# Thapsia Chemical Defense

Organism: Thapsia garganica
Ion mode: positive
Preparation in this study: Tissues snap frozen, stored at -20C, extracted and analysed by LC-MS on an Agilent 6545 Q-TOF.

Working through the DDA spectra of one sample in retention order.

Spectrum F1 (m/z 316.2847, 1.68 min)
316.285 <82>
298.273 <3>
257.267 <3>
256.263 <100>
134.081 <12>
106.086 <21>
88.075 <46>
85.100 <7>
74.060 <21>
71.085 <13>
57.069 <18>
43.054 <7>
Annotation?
The ion is C18H38NO3+. Estimated probability 1.00.
Peak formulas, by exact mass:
m/z 316.285 C18H38NO3+ (precursor)
m/z 256.263 C16H34NO+ (C2H4O2 lost)
m/z 134.081 C5H12NO3+ (C13H26 lost)
m/z 106.086 C4H12NO2+
m/z 88.075 C4H10NO+
m/z 85.100 C6H13+
m/z 74.060 C3H8NO+
m/z 71.085 C5H11+
m/z 57.069 C4H9+
m/z 43.054 C3H7+
Candidates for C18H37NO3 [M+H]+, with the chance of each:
N,N-bis(2-hydroxyethyl)tetradecanamide, CCCCCCCCCCCCCC(=O)N(CCO)CCO (25%)
not listed (75%)

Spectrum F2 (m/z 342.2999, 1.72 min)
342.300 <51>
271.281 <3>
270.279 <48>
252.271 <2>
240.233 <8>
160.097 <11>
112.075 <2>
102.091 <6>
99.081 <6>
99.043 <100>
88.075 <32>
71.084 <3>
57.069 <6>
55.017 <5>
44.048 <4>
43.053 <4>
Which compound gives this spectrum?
The ion is C20H40NO3+. Estimated probability 0.91.
Peak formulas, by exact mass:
m/z 342.300 C20H40NO3+ (precursor)
m/z 270.279 C17H36NO+ (C3H4O2 lost)
m/z 240.233 C15H30NO+ (C5H10O2 lost)
m/z 160.097 C7H14NO3+ (C13H26 lost)
m/z 102.091 C5H12NO+
m/z 99.081 C6H11O+
m/z 99.043 C5H7O2+
m/z 88.075 C4H10NO+
m/z 57.069 C4H9+
m/z 55.017 C3H3O+
m/z 43.053 C3H7+

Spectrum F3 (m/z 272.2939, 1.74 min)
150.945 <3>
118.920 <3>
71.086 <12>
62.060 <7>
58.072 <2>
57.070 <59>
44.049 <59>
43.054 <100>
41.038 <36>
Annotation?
Likely formula C17H37NO ([M+H]+, ion C17H38NO+). Estimated probability 0.92.
Peak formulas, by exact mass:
m/z 71.086 C5H11+
m/z 62.060 C2H8NO+
m/z 57.070 C4H9+
m/z 44.049 C2H6N+
m/z 43.054 C3H7+
m/z 41.038 C3H5+
Candidates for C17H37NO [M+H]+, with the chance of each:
CCCCCCCCCCCCCC(C)NCCO (in silico) (10%)
not listed (90%)

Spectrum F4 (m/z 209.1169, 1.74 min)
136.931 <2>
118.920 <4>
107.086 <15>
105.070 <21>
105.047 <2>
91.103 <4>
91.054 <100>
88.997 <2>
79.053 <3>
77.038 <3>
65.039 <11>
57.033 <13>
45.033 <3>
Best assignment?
Likely formula C12H16O3 ([M+H]+, ion C12H17O3+). Class: Benzene and substituted derivatives. Estimated probability 0.99.
Peak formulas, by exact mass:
m/z 107.086 C8H11+ (C4H6O3 lost)
m/z 105.070 C8H9+ (C4H8O3 lost)
m/z 91.054 C7H7+ (C5H10O3 lost)
m/z 65.039 C5H5+ (C7H12O3 lost)
m/z 57.033 C3H5O+ (C9H12O2 lost)

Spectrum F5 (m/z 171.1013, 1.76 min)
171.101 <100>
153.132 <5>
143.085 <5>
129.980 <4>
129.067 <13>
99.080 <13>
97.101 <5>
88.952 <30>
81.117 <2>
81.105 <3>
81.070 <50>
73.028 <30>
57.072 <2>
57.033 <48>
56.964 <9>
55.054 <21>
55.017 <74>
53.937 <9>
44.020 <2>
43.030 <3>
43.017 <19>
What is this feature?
Likely formula C9H14O3 ([M+H]+, ion C9H15O3+). Estimated probability 0.93.
Peak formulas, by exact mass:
m/z 171.101 C9H15O3+ (precursor)
m/z 99.080 C6H11O+ (C3H4O2 lost)
m/z 97.101 C7H13+ (C2H2O3 lost)
m/z 81.070 C6H9+ (C3H6O3 lost)
m/z 73.028 C3H5O2+ (C6H10O lost)
m/z 57.033 C3H5O+ (C6H10O2 lost)
m/z 55.054 C4H7+ (C5H8O3 lost)
m/z 55.017 C3H3O+ (C6H12O2 lost)
m/z 43.017 C2H3O+ (C7H12O2 lost)

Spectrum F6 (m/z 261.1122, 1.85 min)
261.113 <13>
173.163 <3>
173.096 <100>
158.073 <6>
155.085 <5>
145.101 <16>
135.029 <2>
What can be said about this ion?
The ion is C15H17O4+. Estimated probability 0.98.
Peak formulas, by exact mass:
m/z 261.113 C15H17O4+ (precursor)
m/z 173.096 C12H13O+ (C3H4O3 lost)
m/z 155.085 C12H11+ (C3H6O4 lost)
m/z 145.101 C11H13+ (C4H4O4 lost)

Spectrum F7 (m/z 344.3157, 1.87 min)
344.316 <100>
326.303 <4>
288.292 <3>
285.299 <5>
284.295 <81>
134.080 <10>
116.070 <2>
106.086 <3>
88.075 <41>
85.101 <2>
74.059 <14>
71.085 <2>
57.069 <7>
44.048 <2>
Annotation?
Likely formula C20H41NO3 ([M+H]+, ion C20H42NO3+). Estimated probability 0.92.
Peak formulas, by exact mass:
m/z 344.316 C20H42NO3+ (precursor)
m/z 326.303 C20H40NO2+ (H2O lost)
m/z 284.295 C18H38NO+ (C2H4O2 lost)
m/z 134.080 C5H12NO3+
m/z 106.086 C4H12NO2+
m/z 88.075 C4H10NO+
m/z 74.059 C3H8NO+
m/z 57.069 C4H9+

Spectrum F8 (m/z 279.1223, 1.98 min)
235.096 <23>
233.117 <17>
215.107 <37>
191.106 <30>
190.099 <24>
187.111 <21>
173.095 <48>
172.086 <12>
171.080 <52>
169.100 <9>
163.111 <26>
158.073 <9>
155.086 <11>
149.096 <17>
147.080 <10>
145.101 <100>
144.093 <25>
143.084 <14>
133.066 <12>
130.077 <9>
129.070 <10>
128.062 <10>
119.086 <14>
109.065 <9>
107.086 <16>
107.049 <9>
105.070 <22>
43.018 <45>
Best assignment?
Likely formula C15H18O5 ([M+H]+, ion C15H19O5+). Estimated probability 0.90.
Peak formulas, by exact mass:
m/z 235.096 C13H15O4+ (C2H4O lost)
m/z 233.117 C14H17O3+ (CH2O2 lost)
m/z 215.107 C14H15O2+ (CH2O2 + H2O lost)
m/z 191.106 C12H15O2+ (C3H4O3 lost)
m/z 190.099 C12H14O2+•
m/z 187.111 C13H15O+ (C2H4O4 lost)
m/z 173.095 C12H13O+ (C3H6O4 lost)
m/z 171.080 C12H11O+ (C3H8O4 lost)
m/z 169.100 C13H13+ (C2H6O5 lost)
m/z 163.111 C11H15O+ (C4H4O4 lost)
m/z 155.086 C12H11+ (C3H8O5 lost)
m/z 149.096 C10H13O+ (C5H6O4 lost)
m/z 147.080 C10H11O+ (C5H8O4 lost)
m/z 145.101 C11H13+ (C4H6O5 lost)
m/z 144.093 C11H12+•
m/z 143.084 C11H11+ (C4H8O5 lost)
m/z 133.066 C9H9O+ (C6H10O4 lost)
m/z 129.070 C10H9+ (C5H10O5 lost)
m/z 128.062 C10H8+•
m/z 119.086 C9H11+ (C6H8O5 lost)
m/z 109.065 C7H9O+ (C8H10O4 lost)
m/z 107.086 C8H11+ (C7H8O5 lost)
m/z 107.049 C7H7O+ (C8H12O4 lost)
m/z 105.070 C8H9+ (C7H10O5 lost)
m/z 43.018 C2H3O+
